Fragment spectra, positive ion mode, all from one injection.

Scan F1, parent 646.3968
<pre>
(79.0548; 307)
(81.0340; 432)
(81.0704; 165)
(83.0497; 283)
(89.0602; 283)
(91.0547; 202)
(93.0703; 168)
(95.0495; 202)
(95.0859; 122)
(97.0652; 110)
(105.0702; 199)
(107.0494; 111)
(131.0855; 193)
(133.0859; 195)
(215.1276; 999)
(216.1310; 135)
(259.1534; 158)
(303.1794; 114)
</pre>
Likely formula C29H56O14 ([M+NH4]+, ion C29H60NO14+). Elutes at 208 s.
Chance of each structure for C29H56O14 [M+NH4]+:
0.14 C#CCOCCOCCOCCOCCOCCOCCOCCOCCOCCOCCOCCOCCOCCO
0.11 O=C(O)CCCCCCCC(=O)OCCOCCOCCOCCOCCOCCOCCOCCOCCOCCO (in silico)
0.75 not listed
Annotated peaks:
79.0548 = C6H7+
81.0340 = C5H5O+
81.0704 = C6H9+
83.0497 = C5H7O+
89.0602 = C4H9O2+
91.0547 = C7H7+
93.0703 = C7H9+
95.0495 = C6H7O+
95.0859 = C7H11+
97.0652 = C6H9O+
105.0702 = C8H9+
107.0494 = C7H7O+
131.0855 = C10H11+
215.1276 = C11H19O4+
259.1534 = C13H23O5+
303.1794 = C15H27O6+

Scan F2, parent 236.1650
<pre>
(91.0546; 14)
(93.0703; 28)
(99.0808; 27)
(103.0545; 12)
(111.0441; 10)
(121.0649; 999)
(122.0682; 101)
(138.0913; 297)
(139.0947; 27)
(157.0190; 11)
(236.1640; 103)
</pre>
Level 2: C14H21NO2 | [M+H]+ | CCCCCC(=O)NCCc1ccc(O)cc1. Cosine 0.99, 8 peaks. Elutes at 209 s.
Annotated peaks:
91.0546 = C7H7+ benzyl/tropylium
93.0703 = C7H9+
99.0808 = C6H11O+
103.0545 = C8H7+
121.0649 = C8H9O+ (*CCc1ccc(O)cc1)
138.0913 = C8H12NO+ loss of C6H10O
236.1640 = C14H22NO2+ precursor

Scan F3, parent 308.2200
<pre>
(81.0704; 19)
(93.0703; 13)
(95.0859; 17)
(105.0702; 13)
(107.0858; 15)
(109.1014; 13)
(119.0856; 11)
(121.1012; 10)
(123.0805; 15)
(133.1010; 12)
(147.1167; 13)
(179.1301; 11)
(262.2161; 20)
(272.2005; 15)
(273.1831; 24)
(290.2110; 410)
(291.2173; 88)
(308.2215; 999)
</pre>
Composition C18H30NO3+; not identified further. Elutes at 210 s.
Annotated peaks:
81.0704 = C6H9+
95.0859 = C7H11+
262.2161 = C17H28NO+ loss of CH2O2
290.2110 = C18H28NO2+ loss of H2O
308.2215 = C18H30NO3+ precursor

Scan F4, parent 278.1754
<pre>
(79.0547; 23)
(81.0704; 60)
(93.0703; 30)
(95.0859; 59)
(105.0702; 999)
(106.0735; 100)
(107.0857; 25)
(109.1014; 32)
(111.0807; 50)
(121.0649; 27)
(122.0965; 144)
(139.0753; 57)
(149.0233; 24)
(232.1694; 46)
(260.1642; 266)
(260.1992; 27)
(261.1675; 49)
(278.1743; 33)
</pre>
Likely formula C16H23NO3 ([M+H]+, ion C16H24NO3+). Elutes at 210 s.
Annotated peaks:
81.0704 = C6H9+
95.0859 = C7H11+
105.0702 = C8H9+
111.0807 = C7H11O+
122.0965 = C8H12N+
139.0753 = C8H11O2+
232.1694 = C15H22NO+ loss of CH2O2
260.1642 = C16H22NO2+ loss of H2O
278.1743 = C16H24NO3+ precursor

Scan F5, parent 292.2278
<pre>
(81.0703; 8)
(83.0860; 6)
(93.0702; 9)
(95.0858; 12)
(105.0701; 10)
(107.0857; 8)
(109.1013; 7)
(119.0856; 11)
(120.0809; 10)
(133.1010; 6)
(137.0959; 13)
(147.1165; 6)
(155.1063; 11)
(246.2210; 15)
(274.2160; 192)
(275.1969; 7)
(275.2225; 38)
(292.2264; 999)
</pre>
Composition C18H30NO2+; not identified further. Elutes at 211 s.
Annotated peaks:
81.0703 = C6H9+
93.0702 = C7H9+
95.0858 = C7H11+
105.0701 = C8H9+
107.0857 = C8H11+
119.0856 = C9H11+
120.0809 = C8H10N+
137.0959 = C9H13O+
155.1063 = C9H15O2+
246.2210 = C17H28N+ loss of CH2O2
274.2160 = C18H28NO+ loss of H2O
292.2264 = C18H30NO2+ precursor

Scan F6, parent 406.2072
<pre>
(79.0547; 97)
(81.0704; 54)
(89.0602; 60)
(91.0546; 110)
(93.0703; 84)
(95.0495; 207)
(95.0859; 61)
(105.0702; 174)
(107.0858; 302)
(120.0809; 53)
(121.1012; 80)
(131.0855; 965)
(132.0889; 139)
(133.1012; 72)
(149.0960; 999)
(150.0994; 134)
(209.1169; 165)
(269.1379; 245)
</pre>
Likely formula C18H28O9 ([M+NH4]+, ion C18H32NO9+). Elutes at 212 s.
Chance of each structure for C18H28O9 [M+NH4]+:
0.11 CC(=O)OCC(OC(C)=O)C1(C)CCC(C(C)(COC(C)=O)OC(C)=O)O1
0.89 not listed
Annotated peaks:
79.0547 = C6H7+
81.0704 = C6H9+
89.0602 = C4H9O2+
91.0546 = C7H7+
93.0703 = C7H9+
95.0495 = C6H7O+
95.0859 = C7H11+
105.0702 = C8H9+
107.0858 = C8H11+
131.0855 = C10H11+
149.0960 = C10H13O+
209.1169 = C12H17O3+
269.1379 = C14H21O5+

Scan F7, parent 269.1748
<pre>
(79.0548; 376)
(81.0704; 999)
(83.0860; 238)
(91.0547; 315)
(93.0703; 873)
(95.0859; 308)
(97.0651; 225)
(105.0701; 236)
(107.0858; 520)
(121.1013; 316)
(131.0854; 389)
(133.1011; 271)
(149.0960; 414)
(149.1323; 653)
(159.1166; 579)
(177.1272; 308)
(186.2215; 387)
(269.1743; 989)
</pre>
Composition C15H25O4+; not identified further. Elutes at 212 s.
Annotated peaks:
79.0548 = C6H7+
81.0704 = C6H9+
83.0860 = C6H11+
91.0547 = C7H7+
93.0703 = C7H9+
95.0859 = C7H11+
97.0651 = C6H9O+
105.0701 = C8H9+
107.0858 = C8H11+
131.0854 = C10H11+
149.0960 = C10H13O+
149.1323 = C11H17+
159.1166 = C12H15+
177.1272 = C12H17O+ loss of C3H8O3
269.1743 = C15H25O4+ precursor

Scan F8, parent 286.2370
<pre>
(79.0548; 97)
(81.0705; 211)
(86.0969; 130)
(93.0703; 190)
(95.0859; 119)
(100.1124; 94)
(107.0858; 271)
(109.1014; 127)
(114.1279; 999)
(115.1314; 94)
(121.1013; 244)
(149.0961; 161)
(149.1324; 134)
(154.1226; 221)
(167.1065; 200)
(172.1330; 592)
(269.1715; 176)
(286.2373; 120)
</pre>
Likely formula C16H31NO3 ([M+H]+, ion C16H32NO3+). Elutes at 213 s.
Annotated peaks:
79.0548 = C6H7+
81.0705 = C6H9+
86.0969 = C5H12N+
93.0703 = C7H9+
95.0859 = C7H11+
100.1124 = C6H14N+
107.0858 = C8H11+
109.1014 = C8H13+
114.1279 = C7H16N+
149.0961 = C10H13O+
149.1324 = C11H17+
154.1226 = C9H16NO+
172.1330 = C9H18NO2+
286.2373 = C16H32NO3+ precursor

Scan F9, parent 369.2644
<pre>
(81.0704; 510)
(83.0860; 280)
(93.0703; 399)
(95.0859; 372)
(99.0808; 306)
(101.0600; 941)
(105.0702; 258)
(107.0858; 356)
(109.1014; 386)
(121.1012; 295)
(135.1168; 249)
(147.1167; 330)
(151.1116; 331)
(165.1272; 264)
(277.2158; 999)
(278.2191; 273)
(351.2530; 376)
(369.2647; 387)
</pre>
Ion formula probably C21H37O5+. Elutes at 213 s.
Annotated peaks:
81.0704 = C6H9+
83.0860 = C6H11+
93.0703 = C7H9+
95.0859 = C7H11+
99.0808 = C6H11O+
101.0600 = C5H9O2+
105.0702 = C8H9+
107.0858 = C8H11+
109.1014 = C8H13+
135.1168 = C10H15+
147.1167 = C11H15+
151.1116 = C10H15O+
165.1272 = C11H17O+
277.2158 = C18H29O2+ loss of C3H8O3
351.2530 = C21H35O4+ loss of H2O
369.2647 = C21H37O5+ precursor

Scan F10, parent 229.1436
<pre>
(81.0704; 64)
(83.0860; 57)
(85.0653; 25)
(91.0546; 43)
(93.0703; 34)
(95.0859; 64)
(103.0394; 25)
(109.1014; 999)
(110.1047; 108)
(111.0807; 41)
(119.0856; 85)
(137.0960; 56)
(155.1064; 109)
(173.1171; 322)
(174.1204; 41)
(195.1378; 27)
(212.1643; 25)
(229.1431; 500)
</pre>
Likely formula C12H20O4 ([M+H]+, ion C12H21O4+). Elutes at 214 s.
Annotated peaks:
81.0704 = C6H9+
83.0860 = C6H11+
91.0546 = C7H7+
95.0859 = C7H11+
109.1014 = C8H13+
111.0807 = C7H11O+
119.0856 = C9H11+
137.0960 = C9H13O+ loss of C3H8O3
155.1064 = C9H15O2+ loss of C3H6O2
173.1171 = C9H17O3+ loss of C3H4O
229.1431 = C12H21O4+ precursor

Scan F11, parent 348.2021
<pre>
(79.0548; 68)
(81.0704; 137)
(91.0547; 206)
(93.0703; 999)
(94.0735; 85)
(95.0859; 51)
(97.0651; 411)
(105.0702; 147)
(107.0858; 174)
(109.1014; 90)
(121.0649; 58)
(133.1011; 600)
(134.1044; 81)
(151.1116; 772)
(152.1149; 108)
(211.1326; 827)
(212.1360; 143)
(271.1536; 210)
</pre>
Likely formula C16H26O7 ([M+NH4]+, ion C16H30NO7+). Elutes at 216 s.
Annotated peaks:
79.0548 = C6H7+
81.0704 = C6H9+
91.0547 = C7H7+
93.0703 = C7H9+
95.0859 = C7H11+
97.0651 = C6H9O+
105.0702 = C8H9+
107.0858 = C8H11+
109.1014 = C8H13+
121.0649 = C8H9O+
151.1116 = C10H15O+
211.1326 = C12H19O3+
271.1536 = C14H23O5+ loss of C2H7NO2

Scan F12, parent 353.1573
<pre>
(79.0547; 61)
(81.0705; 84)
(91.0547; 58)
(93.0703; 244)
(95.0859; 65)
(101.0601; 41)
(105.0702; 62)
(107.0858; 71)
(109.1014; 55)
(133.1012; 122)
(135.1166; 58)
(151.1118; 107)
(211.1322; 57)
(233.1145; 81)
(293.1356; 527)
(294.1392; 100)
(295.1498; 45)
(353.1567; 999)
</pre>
Likely formula C16H26O7 ([M+Na]+, ion C16H26NaO7+). Elutes at 216 s.
Annotated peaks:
79.0547 = C6H7+
81.0705 = C6H9+
91.0547 = C7H7+
93.0703 = C7H9+
95.0859 = C7H11+
101.0601 = C5H9O2+
105.0702 = C8H9+
107.0858 = C8H11+
109.1014 = C8H13+
135.1166 = C10H15+
151.1118 = C10H15O+
211.1322 = C12H19O3+
233.1145 = C12H18NaO3+
293.1356 = C14H22NaO5+ loss of C2H4O2
353.1567 = C16H26NaO7+ precursor

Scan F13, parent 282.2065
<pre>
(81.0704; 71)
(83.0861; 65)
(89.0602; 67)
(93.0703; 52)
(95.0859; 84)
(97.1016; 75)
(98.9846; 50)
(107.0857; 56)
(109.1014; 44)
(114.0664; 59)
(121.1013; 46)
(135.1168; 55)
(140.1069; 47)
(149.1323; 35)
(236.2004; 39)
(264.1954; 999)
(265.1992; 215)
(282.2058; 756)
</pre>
Composition C16H28NO3+; not identified further. Elutes at 216 s.
Annotated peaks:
81.0704 = C6H9+
83.0861 = C6H11+
93.0703 = C7H9+
95.0859 = C7H11+
97.1016 = C7H13+
107.0857 = C8H11+
109.1014 = C8H13+
135.1168 = C10H15+
140.1069 = C8H14NO+
264.1954 = C16H26NO2+ loss of H2O
282.2058 = C16H28NO3+ precursor

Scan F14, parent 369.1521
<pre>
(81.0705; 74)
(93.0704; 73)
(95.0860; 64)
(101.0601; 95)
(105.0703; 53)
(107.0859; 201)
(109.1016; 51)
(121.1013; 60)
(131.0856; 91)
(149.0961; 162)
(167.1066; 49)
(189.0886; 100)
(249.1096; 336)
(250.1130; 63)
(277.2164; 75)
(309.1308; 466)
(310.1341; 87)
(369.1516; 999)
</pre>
Composition C16H26NaO8+; not identified further. This ion alone may not settle the call. Elutes at 218 s.
Annotated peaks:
81.0705 = C6H9+
93.0704 = C7H9+
95.0860 = C7H11+
101.0601 = C5H9O2+
105.0703 = C8H9+
107.0859 = C8H11+
109.1016 = C8H13+
131.0856 = C10H11+
149.0961 = C10H13O+
167.1066 = C10H15O2+
189.0886 = C10H14NaO2+
249.1096 = C12H18NaO4+
309.1308 = C14H22NaO6+ loss of C2H4O2
369.1516 = C16H26NaO8+ precursor

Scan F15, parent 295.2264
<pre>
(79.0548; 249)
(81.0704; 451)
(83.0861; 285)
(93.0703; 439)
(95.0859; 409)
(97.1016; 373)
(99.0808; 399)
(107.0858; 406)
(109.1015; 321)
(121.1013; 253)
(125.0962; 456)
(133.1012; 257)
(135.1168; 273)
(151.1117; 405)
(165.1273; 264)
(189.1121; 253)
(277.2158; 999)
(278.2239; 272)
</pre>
[M+H]+ of C18H30O3. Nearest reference: FA 18:3;O; the fit is partial. Only the carbons, unsaturation and extra oxygens of the chain are known. Class: fatty acid. Elutes at 221 s.
Annotated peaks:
79.0548 = C6H7+
81.0704 = C6H9+
83.0861 = C6H11+
93.0703 = C7H9+
95.0859 = C7H11+
97.1016 = C7H13+
99.0808 = C6H11O+
107.0858 = C8H11+
109.1015 = C8H13+
125.0962 = C8H13O+
135.1168 = C10H15+
151.1117 = C10H15O+
165.1273 = C11H17O+
277.2158 = C18H29O2+ loss of H2O
278.2239 = C18H30O2+•

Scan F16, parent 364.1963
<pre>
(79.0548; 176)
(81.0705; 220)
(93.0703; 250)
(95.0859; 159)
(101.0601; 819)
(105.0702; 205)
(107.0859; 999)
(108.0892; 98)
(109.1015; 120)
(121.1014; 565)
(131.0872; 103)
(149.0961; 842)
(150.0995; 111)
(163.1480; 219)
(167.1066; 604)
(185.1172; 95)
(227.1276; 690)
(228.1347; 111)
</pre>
Likely formula C16H26O8 ([M+NH4]+, ion C16H30NO8+). Class: Carboxylic acids and derivatives. Elutes at 222 s.
Annotated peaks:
79.0548 = C6H7+
81.0705 = C6H9+
93.0703 = C7H9+
95.0859 = C7H11+
101.0601 = C5H9O2+
105.0702 = C8H9+
107.0859 = C8H11+
109.1015 = C8H13+
149.0961 = C10H13O+
163.1480 = C12H19+
167.1066 = C10H15O2+
185.1172 = C10H17O3+
227.1276 = C12H19O4+

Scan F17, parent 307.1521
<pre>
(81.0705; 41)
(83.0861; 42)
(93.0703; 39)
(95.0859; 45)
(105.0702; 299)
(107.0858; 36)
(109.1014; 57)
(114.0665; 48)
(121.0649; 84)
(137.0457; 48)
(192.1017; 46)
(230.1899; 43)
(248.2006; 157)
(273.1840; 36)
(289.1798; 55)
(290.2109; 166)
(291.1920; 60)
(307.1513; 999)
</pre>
Likely formula C15H24O5 ([M+Na]+, ion C15H24NaO5+). Elutes at 222 s.
Chance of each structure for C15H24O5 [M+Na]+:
0.10 CC1CCC2C(C)C(O)OC3OCC4(C)CC1C32OO4
0.06 CC1CCC2C(C)CCC3C(C)C(=O)OC(O1)C23OO
0.03 Dihydroartemisinin, CC1CCC2C(C)C(O)OC3OC4(C)CCC1C32OO4
0.81 not listed
Annotated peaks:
81.0705 = C6H9+
83.0861 = C6H11+
93.0703 = C7H9+
95.0859 = C7H11+
105.0702 = C8H9+
107.0858 = C8H11+
109.1014 = C8H13+
121.0649 = C8H9O+
137.0457 = C4H9O5+
307.1513 = C15H24NaO5+ precursor

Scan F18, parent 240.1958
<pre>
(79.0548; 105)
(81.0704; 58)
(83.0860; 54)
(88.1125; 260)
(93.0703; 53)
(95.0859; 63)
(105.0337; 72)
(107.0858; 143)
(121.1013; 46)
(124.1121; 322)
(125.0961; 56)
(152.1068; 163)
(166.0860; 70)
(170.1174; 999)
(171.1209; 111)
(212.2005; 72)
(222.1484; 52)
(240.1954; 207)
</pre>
Composition C14H26NO2+; not identified further. Elutes at 223 s.
Chance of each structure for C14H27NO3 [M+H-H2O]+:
0.09 9-oxo-9-(pentylamino)nonanoic acid, CCCCCNC(=O)CCCCCCCC(=O)O
0.05 CCC(C)CNC(=O)CCCCCCCC(=O)O (in silico)
0.86 not listed
Annotated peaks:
79.0548 = C6H7+
81.0704 = C6H9+
83.0860 = C6H11+
88.1125 = C5H14N+
93.0703 = C7H9+
95.0859 = C7H11+
105.0337 = C7H5O+
107.0858 = C8H11+
124.1121 = C8H14N+
125.0961 = C8H13O+
152.1068 = C9H14NO+ loss of C5H12O
170.1174 = C9H16NO2+ loss of C5H10
212.2005 = C13H26NO+ loss of CO
240.1954 = C14H26NO2+ precursor

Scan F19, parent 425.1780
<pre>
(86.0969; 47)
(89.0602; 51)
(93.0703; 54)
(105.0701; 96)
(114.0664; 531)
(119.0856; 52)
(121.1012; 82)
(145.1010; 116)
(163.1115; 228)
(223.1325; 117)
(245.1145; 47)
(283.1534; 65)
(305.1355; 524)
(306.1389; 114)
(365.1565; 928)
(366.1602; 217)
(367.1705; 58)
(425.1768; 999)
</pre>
Likely formula C19H30O9 ([M+Na]+, ion C19H30NaO9+). Elutes at 223 s.
Chance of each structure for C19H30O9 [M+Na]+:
0.07 CCC(OC(C)=O)C(C)C1OC(OC(C)=O)(C(=O)OC)CC(OC(C)=O)C1C
0.05 CC(=O)OCC(OC(C)=O)C(OC(C)=O)C1OC(C)(C)CC(OC(C)=O)C1C
0.04 CCC(OC(C)=O)C(OC(C)=O)C1OC(C)(C(=O)OC)CC(OC(C)=O)C1C
0.04 CCC(OC(C)=O)C(OC(C)=O)C1OC(OC(C)=O)(C(=O)OC)CC(C)C1C
0.80 not listed
Annotated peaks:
89.0602 = C4H9O2+
93.0703 = C7H9+
105.0701 = C8H9+
119.0856 = C9H11+
145.1010 = C11H13+
163.1115 = C11H15O+
223.1325 = C13H19O3+
245.1145 = C13H18NaO3+
305.1355 = C15H22NaO5+
365.1565 = C17H26NaO7+ loss of C2H4O2
425.1768 = C19H30NaO9+ precursor

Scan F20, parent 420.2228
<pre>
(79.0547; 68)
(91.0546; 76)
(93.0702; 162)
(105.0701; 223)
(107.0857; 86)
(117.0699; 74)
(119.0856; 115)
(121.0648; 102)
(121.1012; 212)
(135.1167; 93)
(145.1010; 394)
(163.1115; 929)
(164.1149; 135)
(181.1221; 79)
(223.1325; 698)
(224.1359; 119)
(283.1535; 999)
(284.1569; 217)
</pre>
Likely formula C19H30O9 ([M+NH4]+, ion C19H34NO9+). Elutes at 223 s.
Chance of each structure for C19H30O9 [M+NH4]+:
0.07 CC(=O)OCC(OC(C)=O)C(OC(C)=O)C1OC(C)(C)CC(OC(C)=O)C1C
0.03 CCC(OC(C)=O)C(C)C1OC(OC(C)=O)(C(=O)OC)CC(OC(C)=O)C1C
0.90 not listed
Annotated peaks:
79.0547 = C6H7+
91.0546 = C7H7+
93.0702 = C7H9+
105.0701 = C8H9+
107.0857 = C8H11+
117.0699 = C9H9+
119.0856 = C9H11+
121.0648 = C8H9O+
135.1167 = C10H15+
145.1010 = C11H13+
163.1115 = C11H15O+
181.1221 = C11H17O2+
223.1325 = C13H19O3+
283.1535 = C15H23O5+

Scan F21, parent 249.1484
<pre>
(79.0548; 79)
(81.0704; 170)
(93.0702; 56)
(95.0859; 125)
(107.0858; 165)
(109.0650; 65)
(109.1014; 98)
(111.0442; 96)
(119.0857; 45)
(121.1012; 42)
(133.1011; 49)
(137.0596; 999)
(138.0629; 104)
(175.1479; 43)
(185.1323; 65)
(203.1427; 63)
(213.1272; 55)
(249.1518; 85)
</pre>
Composition C15H21O3+; not identified further. Elutes at 223 s.
Annotated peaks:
79.0548 = C6H7+
81.0704 = C6H9+
93.0702 = C7H9+
95.0859 = C7H11+
107.0858 = C8H11+
109.0650 = C7H9O+
109.1014 = C8H13+
111.0442 = C6H7O2+
119.0857 = C9H11+
137.0596 = C8H9O2+
175.1479 = C13H19+ loss of C2H2O3
185.1323 = C14H17+ loss of CH2O2 + H2O
203.1427 = C14H19O+ loss of CH2O2
213.1272 = C15H17O+ loss of 2 H2O
249.1518 = C15H21O3+ precursor

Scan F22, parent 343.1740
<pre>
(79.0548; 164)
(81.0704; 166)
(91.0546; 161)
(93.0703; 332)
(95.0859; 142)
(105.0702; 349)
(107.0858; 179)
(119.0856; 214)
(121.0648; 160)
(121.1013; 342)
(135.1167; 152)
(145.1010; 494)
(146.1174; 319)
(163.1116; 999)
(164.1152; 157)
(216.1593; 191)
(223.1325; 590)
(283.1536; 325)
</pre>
Likely formula C17H26O7 ([M+H]+, ion C17H27O7+). Class: Carboxylic acids and derivatives. Elutes at 224 s.
Annotated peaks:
79.0548 = C6H7+
81.0704 = C6H9+
91.0546 = C7H7+
93.0703 = C7H9+
95.0859 = C7H11+
105.0702 = C8H9+
107.0858 = C8H11+
119.0856 = C9H11+
121.0648 = C8H9O+
135.1167 = C10H15+
145.1010 = C11H13+
163.1116 = C11H15O+
223.1325 = C13H19O3+
283.1536 = C15H23O5+ loss of C2H4O2

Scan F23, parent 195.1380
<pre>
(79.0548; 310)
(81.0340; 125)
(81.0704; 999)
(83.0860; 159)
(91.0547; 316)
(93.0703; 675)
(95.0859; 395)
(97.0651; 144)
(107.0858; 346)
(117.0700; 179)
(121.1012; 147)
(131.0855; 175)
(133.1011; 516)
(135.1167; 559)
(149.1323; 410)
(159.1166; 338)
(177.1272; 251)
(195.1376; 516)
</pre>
Composition C12H19O2+; not identified further. Elutes at 224 s.
Annotated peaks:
79.0548 = C6H7+
81.0340 = C5H5O+
81.0704 = C6H9+
83.0860 = C6H11+
91.0547 = C7H7+
93.0703 = C7H9+
95.0859 = C7H11+
97.0651 = C6H9O+ loss of C6H10O
107.0858 = C8H11+ loss of C4H8O2
117.0700 = C9H9+ loss of C3H10O2
131.0855 = C10H11+ loss of C2H8O2
135.1167 = C10H15+ loss of C2H4O2
149.1323 = C11H17+ loss of CH2O2
159.1166 = C12H15+ loss of 2 H2O
177.1272 = C12H17O+ loss of H2O
195.1376 = C12H19O2+ precursor

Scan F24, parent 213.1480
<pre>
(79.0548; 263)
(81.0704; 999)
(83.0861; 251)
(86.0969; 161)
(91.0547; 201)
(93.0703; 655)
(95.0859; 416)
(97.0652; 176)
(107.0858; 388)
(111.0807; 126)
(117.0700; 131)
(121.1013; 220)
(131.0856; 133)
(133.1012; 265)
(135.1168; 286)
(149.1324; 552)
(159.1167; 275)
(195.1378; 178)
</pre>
Precursor ion composition C12H21O3+; no structure assigned. Elutes at 225 s.
Annotated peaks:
79.0548 = C6H7+
81.0704 = C6H9+
83.0861 = C6H11+
91.0547 = C7H7+
93.0703 = C7H9+
95.0859 = C7H11+
97.0652 = C6H9O+
107.0858 = C8H11+
111.0807 = C7H11O+
117.0700 = C9H9+ loss of C3H12O3
131.0856 = C10H11+ loss of C2H10O3
135.1168 = C10H15+ loss of C2H6O3
149.1324 = C11H17+ loss of CH2O2 + H2O
159.1167 = C12H15+ loss of 3 H2O
195.1378 = C12H19O2+ loss of H2O

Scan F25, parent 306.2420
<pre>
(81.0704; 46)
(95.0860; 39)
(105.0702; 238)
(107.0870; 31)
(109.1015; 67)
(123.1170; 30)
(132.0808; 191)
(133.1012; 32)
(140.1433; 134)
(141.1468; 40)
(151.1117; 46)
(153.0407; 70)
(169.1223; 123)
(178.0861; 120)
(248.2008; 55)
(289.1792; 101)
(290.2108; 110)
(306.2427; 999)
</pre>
Composition C19H32NO2+; not identified further. Elutes at 225 s.
Annotated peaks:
81.0704 = C6H9+
95.0860 = C7H11+
105.0702 = C8H9+
109.1015 = C8H13+
123.1170 = C9H15+
132.0808 = C9H10N+
140.1433 = C9H18N+
151.1117 = C10H15O+
169.1223 = C10H17O2+
178.0861 = C10H12NO2+
248.2008 = C16H26NO+ loss of C3H6O
290.2108 = C18H28NO2+ loss of CH4
306.2427 = C19H32NO2+ precursor

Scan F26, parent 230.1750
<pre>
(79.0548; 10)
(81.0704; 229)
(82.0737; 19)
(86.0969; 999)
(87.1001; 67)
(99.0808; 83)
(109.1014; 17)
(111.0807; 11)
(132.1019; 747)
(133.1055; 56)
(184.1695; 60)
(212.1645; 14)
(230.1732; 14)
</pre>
Likely formula C12H23NO3 ([M+H]+, ion C12H24NO3+). Class: Carboxylic acids and derivatives. Elutes at 226 s.
Annotated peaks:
81.0704 = C6H9+
86.0969 = C5H12N+
99.0808 = C6H11O+
132.1019 = C6H14NO2+ loss of C6H10O
184.1695 = C11H22NO+ loss of CH2O2
230.1732 = C12H24NO3+ precursor

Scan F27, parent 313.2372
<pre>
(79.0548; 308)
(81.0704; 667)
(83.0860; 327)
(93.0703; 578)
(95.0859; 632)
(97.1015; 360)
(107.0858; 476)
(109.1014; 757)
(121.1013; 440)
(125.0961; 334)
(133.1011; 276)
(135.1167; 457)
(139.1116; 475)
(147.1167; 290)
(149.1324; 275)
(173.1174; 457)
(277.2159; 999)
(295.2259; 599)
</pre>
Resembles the [M+H-H2O]+ spectrum of FA 18:2;O3 (m/z 311.2217); the precursor differs by +H2. That gives C18H33O4+. The link is tentative. Elutes at 227 s.
Annotated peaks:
79.0548 = C6H7+
81.0704 = C6H9+
83.0860 = C6H11+
93.0703 = C7H9+
95.0859 = C7H11+
97.1015 = C7H13+
107.0858 = C8H11+
109.1014 = C8H13+
125.0961 = C8H13O+
135.1167 = C10H15+
139.1116 = C9H15O+
147.1167 = C11H15+
149.1324 = C11H17+
277.2159 = C18H29O2+ loss of 2 H2O
295.2259 = C18H31O3+ loss of H2O

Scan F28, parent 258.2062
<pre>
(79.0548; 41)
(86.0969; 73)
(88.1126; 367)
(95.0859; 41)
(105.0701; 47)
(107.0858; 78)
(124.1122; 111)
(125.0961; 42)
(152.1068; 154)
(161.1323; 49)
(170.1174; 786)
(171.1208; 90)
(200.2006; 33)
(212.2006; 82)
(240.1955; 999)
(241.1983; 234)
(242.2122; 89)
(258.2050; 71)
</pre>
Likely formula C14H27NO3 ([M+H]+, ion C14H28NO3+). Class: Fatty Acyls. Elutes at 227 s.
Chance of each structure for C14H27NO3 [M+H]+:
0.26 9-oxo-9-(pentylamino)nonanoic acid, CCCCCNC(=O)CCCCCCCC(=O)O
0.07 CCC(C)CNC(=O)CCCCCCCC(=O)O (in silico)
0.67 not listed
Annotated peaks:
79.0548 = C6H7+
86.0969 = C5H12N+
88.1126 = C5H14N+
95.0859 = C7H11+
105.0701 = C8H9+
107.0858 = C8H11+
124.1122 = C8H14N+
125.0961 = C8H13O+
161.1323 = C12H17+ loss of C2H11NO3
170.1174 = C9H16NO2+ loss of C5H12O
212.2006 = C13H26NO+ loss of CH2O2
240.1955 = C14H26NO2+ loss of H2O
258.2050 = C14H28NO3+ precursor

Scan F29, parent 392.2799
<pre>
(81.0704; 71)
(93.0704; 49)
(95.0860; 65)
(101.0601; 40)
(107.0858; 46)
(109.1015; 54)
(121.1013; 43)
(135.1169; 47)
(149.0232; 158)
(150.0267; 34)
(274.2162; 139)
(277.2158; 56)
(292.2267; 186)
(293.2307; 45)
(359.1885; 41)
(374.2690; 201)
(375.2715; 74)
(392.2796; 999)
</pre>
Precursor ion composition C23H38NO4+; no structure assigned. Elutes at 228 s.
Annotated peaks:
81.0704 = C6H9+
93.0704 = C7H9+
95.0860 = C7H11+
101.0601 = C5H9O2+
107.0858 = C8H11+
109.1015 = C8H13+
135.1169 = C10H15+
149.0232 = C8H5O3+
274.2162 = C18H28NO+
277.2158 = C18H29O2+
292.2267 = C18H30NO2+
374.2690 = C23H36NO3+ loss of H2O
392.2796 = C23H38NO4+ precursor

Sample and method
Species: Homo sapiens
Instrument: Q Exactive
Preparation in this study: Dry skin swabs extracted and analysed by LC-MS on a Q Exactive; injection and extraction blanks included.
Clinical group: post rupture
Material: skin swab, left hip (dry swab)
Time: 12 days since placement
Dataset: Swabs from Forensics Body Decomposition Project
Keywords: Corpse, Swab, Decomposition
MassIVE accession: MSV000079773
